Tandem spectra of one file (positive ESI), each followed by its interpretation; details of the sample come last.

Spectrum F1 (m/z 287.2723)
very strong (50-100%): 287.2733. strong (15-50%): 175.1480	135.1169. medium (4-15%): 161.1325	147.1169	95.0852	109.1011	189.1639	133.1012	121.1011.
The ion is C21H35+. RT 28.4 min.
Fragment ions: 95.0852: C7H11+; 109.1011: C8H13+; 121.1011: C9H13+; 133.1012: C10H13+; 135.1169: C10H15+; 147.1169: C11H15+; 161.1325: C12H17+; 175.1480: C13H19+; 189.1639: C14H21+ (loss of C7H14); 287.2733: C21H35+ precursor

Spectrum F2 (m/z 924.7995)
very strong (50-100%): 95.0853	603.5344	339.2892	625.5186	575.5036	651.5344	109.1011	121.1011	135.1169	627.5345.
triacylglycerol; TG 56:6; C59H102O6; [M+NH4]+. RT 27.4 min.
Fragment ions: 95.0853: C7H11+; 109.1011: C8H13+; 121.1011: C9H13+; 135.1169: C10H15+; 339.2892: C21H39O3+; 575.5036: C37H67O4+; 603.5344: C39H71O4+; 625.5186: C41H69O4+; 627.5345: C41H71O4+; 651.5344: C43H71O4+

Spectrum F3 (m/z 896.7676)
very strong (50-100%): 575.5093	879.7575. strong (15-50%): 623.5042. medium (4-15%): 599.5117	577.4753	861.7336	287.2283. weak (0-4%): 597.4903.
The ion is C57H102NO6+. RT 27.1 min.
Fragment ions: 623.5042: C41H67O4+; 861.7336: C57H97O5+ (loss of H2O + NH3)

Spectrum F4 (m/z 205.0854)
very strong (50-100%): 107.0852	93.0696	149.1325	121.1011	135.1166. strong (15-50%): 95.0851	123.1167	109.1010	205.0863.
The ion is C12H13O3+. RT 29.1 min.
Fragment ions: 93.0696: C7H9+; 107.0852: C8H11+ (loss of C4H2O3); 121.1011: C9H13+ (loss of C3O3); 205.0863: C12H13O3+ precursor

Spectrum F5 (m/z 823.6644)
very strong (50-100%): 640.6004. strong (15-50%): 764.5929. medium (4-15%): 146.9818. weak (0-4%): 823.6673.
C46H93N2NaO6P+; most likely C46H93N2O6P as [M+Na]+. No structure assigned. RT 23.7 min.
Fragment ions: 146.9818: C2H5NaO4P+; 764.5929: C43H84NNaO6P+ (loss of C3H9N); 823.6673: C46H93N2NaO6P+ precursor

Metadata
Acquired on: LTQ Velos ETD
Method: lipidomics LC-MS/MS positive mode
Run type: pooled QC
Study: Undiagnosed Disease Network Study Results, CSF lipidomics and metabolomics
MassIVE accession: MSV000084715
